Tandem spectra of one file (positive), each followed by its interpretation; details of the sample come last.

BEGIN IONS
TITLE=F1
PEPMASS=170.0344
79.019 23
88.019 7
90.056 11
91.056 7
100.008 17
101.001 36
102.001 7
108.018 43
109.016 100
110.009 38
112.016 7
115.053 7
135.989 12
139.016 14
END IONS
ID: Unknown. RT 0.4 min.

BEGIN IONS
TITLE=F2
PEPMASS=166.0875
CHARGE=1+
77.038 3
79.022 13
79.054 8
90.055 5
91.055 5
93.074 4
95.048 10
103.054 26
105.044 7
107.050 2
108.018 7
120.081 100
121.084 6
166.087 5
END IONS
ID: Level 3: C9H11NO2 | [M+H]+ | Phenylalanine or isomer | NC(Cc1ccccc1)C(=O)O. Class: Organic acids and derivatives / Carboxylic acids and derivatives. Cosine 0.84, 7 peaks. RT 0.4 min.
Annotated peaks: 166.087: C9H12NO2+ precursor; 120.081: C8H10N+; 107.050: C7H7O+; 103.054: C8H7+; 95.048: C6H7O+; 91.055: C7H7+; 79.054: C6H7+

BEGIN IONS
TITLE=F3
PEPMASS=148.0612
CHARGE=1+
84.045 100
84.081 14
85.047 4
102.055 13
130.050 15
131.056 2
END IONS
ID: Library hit: glutamic acid; C5H9NO4; [M+H]+; NC(CCC(=O)O)C(=O)O. Isomers are not excluded. (Organic acids and derivatives / Carboxylic acids and derivatives). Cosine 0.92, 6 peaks. RT 0.5 min.
Annotated peaks: 130.050: C5H8NO3+; 102.055: C4H8NO2+; 84.045: C4H6NO+

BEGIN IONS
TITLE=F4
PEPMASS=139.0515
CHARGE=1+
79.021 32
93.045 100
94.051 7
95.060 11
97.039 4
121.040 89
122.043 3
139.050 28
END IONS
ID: Level 2: Urocanic acid | C6H6N2O2 | [M+H]+ | O=C(O)C=Cc1c[nH]cn1. Belongs to Azoles. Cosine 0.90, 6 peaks. RT 0.6 min.
Annotated peaks: 139.050: C6H7N2O2+ precursor; 121.040: C6H5N2O+; 97.039: C4H5N2O+; 95.060: C5H7N2+; 93.045: C5H5N2+

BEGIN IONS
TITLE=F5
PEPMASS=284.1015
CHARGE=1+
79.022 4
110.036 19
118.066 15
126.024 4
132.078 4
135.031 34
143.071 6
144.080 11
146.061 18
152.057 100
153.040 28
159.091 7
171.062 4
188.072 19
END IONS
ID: Likely formula C10H13N5O5 ([M+H]+, ion C10H14N5O5+). Class: Purine nucleosides. RT 0.6 min.
Ranked candidates for C10H13N5O5 [M+H]+: Guanosine, Nc1nc2c(ncn2C2OC(CO)C(O)C2O)c(=O)[nH]1 (0.39); not listed (0.61)
Annotated peaks: 153.040: C5H5N4O2+; 152.057: C5H6N5O+; 143.071: C7H11O3+; 135.031: C5H3N4O+; 118.066: C8H8N+; 110.036: C4H4N3O+

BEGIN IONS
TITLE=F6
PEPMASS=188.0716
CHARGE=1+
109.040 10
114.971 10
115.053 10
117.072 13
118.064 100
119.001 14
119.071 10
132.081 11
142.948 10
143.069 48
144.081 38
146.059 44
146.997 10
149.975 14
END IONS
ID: Composition C11H10NO2+; not identified further. RT 0.8 min.
Annotated peaks: 146.059: C9H8NO+; 144.081: C10H10N+; 132.081: C9H10N+; 118.064: C8H8N+

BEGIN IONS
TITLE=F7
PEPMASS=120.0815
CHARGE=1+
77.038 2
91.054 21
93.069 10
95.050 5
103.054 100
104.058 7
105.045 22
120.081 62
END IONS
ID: Composition C8H10N+; not identified further. RT 0.9 min.
Annotated peaks: 120.081: C8H10N+ precursor; 103.054: C8H7+; 93.069: C7H9+; 91.054: C7H7+

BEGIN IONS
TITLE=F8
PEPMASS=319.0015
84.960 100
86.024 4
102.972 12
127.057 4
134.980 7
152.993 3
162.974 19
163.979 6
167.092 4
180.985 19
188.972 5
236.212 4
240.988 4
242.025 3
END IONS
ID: Unassigned. RT 1.0 min.

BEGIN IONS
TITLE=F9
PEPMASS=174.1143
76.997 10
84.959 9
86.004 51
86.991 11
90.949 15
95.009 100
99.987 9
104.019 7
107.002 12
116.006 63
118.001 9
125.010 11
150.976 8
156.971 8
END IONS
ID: No annotation. RT 1.3 min.

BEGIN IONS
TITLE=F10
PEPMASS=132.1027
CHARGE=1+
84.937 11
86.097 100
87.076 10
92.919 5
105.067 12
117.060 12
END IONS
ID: Likely formula C6H13NO2 ([M+H]+, ion C6H14NO2+). Class: Carboxylic acids and derivatives. RT 1.4 min.
Ranked candidates for C6H13NO2 [M+H]+: Isoleucine, CCC(C)C(N)C(=O)O (0.21); Leucine, CC(C)CC(N)C(=O)O (0.05); not listed (0.74)
Annotated peaks: 86.097: C5H12N+

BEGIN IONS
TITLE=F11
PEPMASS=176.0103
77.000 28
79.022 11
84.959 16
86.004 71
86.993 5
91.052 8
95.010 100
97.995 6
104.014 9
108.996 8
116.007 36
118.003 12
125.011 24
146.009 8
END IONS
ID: No annotation. RT 1.6 min.

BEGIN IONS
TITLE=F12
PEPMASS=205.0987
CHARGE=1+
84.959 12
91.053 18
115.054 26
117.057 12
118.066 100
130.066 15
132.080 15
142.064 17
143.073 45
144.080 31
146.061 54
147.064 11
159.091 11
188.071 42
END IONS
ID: Composition C11H13N2O2+; not identified further. Class: Indoles and derivatives. RT 1.6 min.
Ranked candidates for C11H12N2O2 [M+H]+: Tryptophan, NC(Cc1c[nH]c2ccccc12)C(=O)O (0.23); not listed (0.77)
Annotated peaks: 188.071: C11H10NO2+; 159.091: C10H11N2+; 146.061: C9H8NO+; 144.080: C10H10N+; 143.073: C10H9N+•; 142.064: C10H8N+; 132.080: C9H10N+; 130.066: C9H8N+; 118.066: C8H8N+; 117.057: C8H7N+•; 115.054: C9H7+

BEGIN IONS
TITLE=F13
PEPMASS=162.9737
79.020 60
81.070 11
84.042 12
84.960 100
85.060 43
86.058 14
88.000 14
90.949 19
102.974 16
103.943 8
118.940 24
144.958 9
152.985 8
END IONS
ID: Unknown. RT 1.7 min.

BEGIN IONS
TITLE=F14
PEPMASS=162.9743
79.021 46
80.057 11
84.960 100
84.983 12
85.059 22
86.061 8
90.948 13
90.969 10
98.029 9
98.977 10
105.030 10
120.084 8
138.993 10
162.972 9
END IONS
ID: Not annotated. RT 1.7 min.

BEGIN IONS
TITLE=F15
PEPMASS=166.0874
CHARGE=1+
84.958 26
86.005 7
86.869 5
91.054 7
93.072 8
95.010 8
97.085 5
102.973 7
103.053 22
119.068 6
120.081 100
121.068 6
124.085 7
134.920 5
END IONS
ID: Likely formula C9H11NO2 ([M+H]+, ion C9H12NO2+). RT 1.8 min.
Ranked candidates: Phenylalanine, NC(Cc1ccccc1)C(=O)O as [M+H]+ (0.10); Cinnamic acid, O=C(O)C=Cc1ccccc1 as [M+NH4]+ (0.06); not listed (0.84)
Annotated peaks: 120.081: C8H10N+; 91.054: C7H7+

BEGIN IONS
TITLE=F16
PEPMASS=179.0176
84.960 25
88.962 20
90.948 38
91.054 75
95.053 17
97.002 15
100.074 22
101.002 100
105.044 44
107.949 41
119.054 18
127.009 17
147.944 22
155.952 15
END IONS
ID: No annotation. RT 2.0 min.

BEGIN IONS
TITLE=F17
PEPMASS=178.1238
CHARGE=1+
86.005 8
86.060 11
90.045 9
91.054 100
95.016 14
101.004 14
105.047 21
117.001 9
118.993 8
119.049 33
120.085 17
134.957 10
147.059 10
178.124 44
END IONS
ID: Likely formula C11H15NO ([M+H]+, ion C11H16NO+). RT 2.3 min.
Annotated peaks: 178.124: C11H16NO+ precursor; 119.049: C8H7O+; 91.054: C7H7+; 86.060: C4H8NO+

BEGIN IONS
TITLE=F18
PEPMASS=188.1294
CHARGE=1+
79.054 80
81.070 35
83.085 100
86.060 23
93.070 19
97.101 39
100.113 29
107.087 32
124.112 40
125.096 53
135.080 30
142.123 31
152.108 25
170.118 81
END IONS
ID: Likely formula C9H17NO3 ([M+H]+, ion C9H18NO3+). Class: Fatty Acyls. RT 2.4 min.
Ranked candidates for C9H17NO3 [M+H]+: 9-amino-9-oxononanoic acid, NC(=O)CCCCCCCC(=O)O (0.41); not listed (0.59)
Annotated peaks: 170.118: C9H16NO2+; 152.108: C9H14NO+; 142.123: C8H16NO+; 135.080: C9H11O+; 125.096: C8H13O+; 124.112: C8H14N+; 107.087: C8H11+; 100.113: C6H14N+; 97.101: C7H13+; 93.070: C7H9+; 86.060: C4H8NO+; 83.085: C6H11+; 81.070: C6H9+; 79.054: C6H7+

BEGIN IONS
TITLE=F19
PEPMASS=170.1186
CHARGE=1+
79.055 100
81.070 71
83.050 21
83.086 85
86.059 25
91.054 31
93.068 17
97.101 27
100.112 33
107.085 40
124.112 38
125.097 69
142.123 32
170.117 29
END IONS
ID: Composition C9H16NO2+; not identified further. RT 2.4 min.
Annotated peaks: 170.117: C9H16NO2+ precursor; 142.123: C8H16NO+; 125.097: C8H13O+; 124.112: C8H14N+; 107.085: C8H11+; 100.112: C6H14N+; 97.101: C7H13+; 91.054: C7H7+; 86.059: C4H8NO+; 83.086: C6H11+; 83.050: C5H7O+; 81.070: C6H9+; 79.055: C6H7+

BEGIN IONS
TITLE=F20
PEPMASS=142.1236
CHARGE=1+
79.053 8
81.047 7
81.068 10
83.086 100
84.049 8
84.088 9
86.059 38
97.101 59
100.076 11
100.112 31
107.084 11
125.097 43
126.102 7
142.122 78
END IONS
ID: Composition C8H16NO+; not identified further. May be an in-source fragment of F18. RT 2.5 min.
Annotated peaks: 142.122: C8H16NO+ precursor; 125.097: C8H13O+; 100.112: C6H14N+; 100.076: C5H10NO+; 97.101: C7H13+; 86.059: C4H8NO+; 83.086: C6H11+

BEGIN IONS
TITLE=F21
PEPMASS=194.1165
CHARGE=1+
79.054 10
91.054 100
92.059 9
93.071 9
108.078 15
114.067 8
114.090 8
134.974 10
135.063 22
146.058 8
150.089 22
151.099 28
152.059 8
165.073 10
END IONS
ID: Composition C9H17NNaO2+; not identified further. Another ion of the same compound would help confirm this. RT 2.5 min.
Annotated peaks: 150.089: C7H13NNaO+; 108.078: C5H11NNa+; 91.054: C7H7+; 79.054: C6H7+

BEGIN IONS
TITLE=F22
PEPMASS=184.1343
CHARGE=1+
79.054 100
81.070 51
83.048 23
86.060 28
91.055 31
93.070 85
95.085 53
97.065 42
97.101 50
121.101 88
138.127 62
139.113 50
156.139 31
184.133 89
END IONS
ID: Composition C10H18NO2+; not identified further. RT 2.5 min.
Annotated peaks: 184.133: C10H18NO2+ precursor; 156.139: C9H18NO+; 139.113: C9H15O+; 138.127: C9H16N+; 121.101: C9H13+; 97.101: C7H13+; 97.065: C6H9O+; 95.085: C7H11+; 93.070: C7H9+; 91.055: C7H7+; 86.060: C4H8NO+; 83.048: C5H7O+; 81.070: C6H9+; 79.054: C6H7+

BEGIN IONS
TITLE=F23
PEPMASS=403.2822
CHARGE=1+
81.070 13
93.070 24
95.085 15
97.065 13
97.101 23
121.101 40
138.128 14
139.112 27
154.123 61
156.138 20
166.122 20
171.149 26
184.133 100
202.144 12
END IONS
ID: Composition C20H39N2O6+; not identified further. Class: Fatty Acyls. Another ion of the same compound would help confirm this. RT 2.5 min.
Annotated peaks: 202.144: C10H20NO3+; 184.133: C10H18NO2+; 171.149: C9H19N2O+; 166.122: C10H16NO+; 156.138: C9H18NO+; 154.123: C9H16NO+; 139.112: C9H15O+; 138.128: C9H16N+; 121.101: C9H13+; 97.101: C7H13+; 97.065: C6H9O+; 95.085: C7H11+; 93.070: C7H9+; 81.070: C6H9+

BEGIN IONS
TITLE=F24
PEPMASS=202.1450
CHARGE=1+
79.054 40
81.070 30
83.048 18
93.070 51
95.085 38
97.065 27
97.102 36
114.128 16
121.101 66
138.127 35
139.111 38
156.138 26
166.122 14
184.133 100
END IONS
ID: Likely formula C10H19NO3 ([M+H]+, ion C10H20NO3+). Class: Fatty Acyls. RT 2.6 min.
Ranked candidates for C10H19NO3 [M+H]+: 10-amino-10-oxodecanoic acid, NC(=O)CCCCCCCCC(=O)O (0.40); not listed (0.60)
Annotated peaks: 184.133: C10H18NO2+; 166.122: C10H16NO+; 156.138: C9H18NO+; 139.111: C9H15O+; 138.127: C9H16N+; 121.101: C9H13+; 114.128: C7H16N+; 97.102: C7H13+; 97.065: C6H9O+; 95.085: C7H11+; 93.070: C7H9+; 83.048: C5H7O+; 81.070: C6H9+; 79.054: C6H7+

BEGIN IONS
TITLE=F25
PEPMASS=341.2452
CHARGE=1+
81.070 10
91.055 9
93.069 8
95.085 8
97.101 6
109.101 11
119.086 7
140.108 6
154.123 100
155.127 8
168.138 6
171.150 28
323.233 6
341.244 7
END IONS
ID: Likely formula C18H32N2O4 ([M+H]+, ion C18H33N2O4+). RT 2.6 min.
Annotated peaks: 341.244: C18H33N2O4+ precursor; 323.233: C18H31N2O3+; 171.150: C9H19N2O+; 168.138: C10H18NO+; 154.123: C9H16NO+; 140.108: C8H14NO+; 119.086: C9H11+; 109.101: C8H13+; 97.101: C7H13+; 95.085: C7H11+; 93.069: C7H9+; 91.055: C7H7+; 81.070: C6H9+

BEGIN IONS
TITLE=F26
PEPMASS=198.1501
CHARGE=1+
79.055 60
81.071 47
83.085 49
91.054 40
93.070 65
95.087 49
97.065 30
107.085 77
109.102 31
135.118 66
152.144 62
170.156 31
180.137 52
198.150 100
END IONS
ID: Composition C11H20NO2+; not identified further. RT 2.6 min.
Annotated peaks: 198.150: C11H20NO2+ precursor; 180.137: C11H18NO+; 152.144: C10H18N+; 135.118: C10H15+; 109.102: C8H13+; 107.085: C8H11+; 97.065: C6H9O+; 95.087: C7H11+; 93.070: C7H9+; 91.054: C7H7+; 83.085: C6H11+; 81.071: C6H9+; 79.055: C6H7+

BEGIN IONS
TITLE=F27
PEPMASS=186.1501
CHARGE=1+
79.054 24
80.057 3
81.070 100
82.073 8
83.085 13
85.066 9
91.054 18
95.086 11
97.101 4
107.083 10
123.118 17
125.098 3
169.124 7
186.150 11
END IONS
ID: Composition C10H20NO2+; not identified further. RT 2.6 min.
Annotated peaks: 186.150: C10H20NO2+ precursor; 123.118: C9H15+; 97.101: C7H13+; 95.086: C7H11+; 91.054: C7H7+; 85.066: C5H9O+; 83.085: C6H11+; 81.070: C6H9+; 79.054: C6H7+

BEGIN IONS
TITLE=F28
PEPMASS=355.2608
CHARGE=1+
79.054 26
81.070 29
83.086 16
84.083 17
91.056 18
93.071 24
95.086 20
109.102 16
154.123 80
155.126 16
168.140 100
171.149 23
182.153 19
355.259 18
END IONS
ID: Composition C19H35N2O4+; not identified further. RT 2.7 min.
Annotated peaks: 355.259: C19H35N2O4+ precursor; 182.153: C11H20NO+; 171.149: C9H19N2O+; 168.140: C10H18NO+; 154.123: C9H16NO+; 109.102: C8H13+; 95.086: C7H11+; 93.071: C7H9+; 83.086: C6H11+; 81.070: C6H9+; 79.054: C6H7+

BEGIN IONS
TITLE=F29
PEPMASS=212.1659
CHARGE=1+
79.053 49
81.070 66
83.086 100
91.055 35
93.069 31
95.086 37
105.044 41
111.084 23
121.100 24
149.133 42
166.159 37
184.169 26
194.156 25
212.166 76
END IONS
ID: Composition C12H22NO2+; not identified further. RT 2.8 min.
Annotated peaks: 212.166: C12H22NO2+ precursor; 184.169: C11H22NO+; 166.159: C11H20N+; 149.133: C11H17+; 95.086: C7H11+; 93.069: C7H9+; 91.055: C7H7+; 83.086: C6H11+; 81.070: C6H9+; 79.053: C6H7+

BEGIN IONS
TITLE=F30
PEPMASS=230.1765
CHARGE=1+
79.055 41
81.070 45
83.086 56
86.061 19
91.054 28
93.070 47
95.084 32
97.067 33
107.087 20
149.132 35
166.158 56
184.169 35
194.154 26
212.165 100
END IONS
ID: Likely formula C12H23NO3 ([M+H]+, ion C12H24NO3+). Class: Fatty Acyls. RT 2.8 min.
Ranked candidates for C12H23NO3 [M+H]+: 12-amino-12-oxododecanoic acid, NC(=O)CCCCCCCCCCC(=O)O (in silico) (0.21); not listed (0.79)
Annotated peaks: 212.165: C12H22NO2+; 194.154: C12H20NO+; 184.169: C11H22NO+; 166.158: C11H20N+; 149.132: C11H17+; 107.087: C8H11+; 95.084: C7H11+; 93.070: C7H9+; 91.054: C7H7+; 86.061: C4H8NO+; 83.086: C6H11+; 81.070: C6H9+; 79.055: C6H7+

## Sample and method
Sample origin: Mus musculus
MS platform: maXis
Run details: material: footpad tissue
Title: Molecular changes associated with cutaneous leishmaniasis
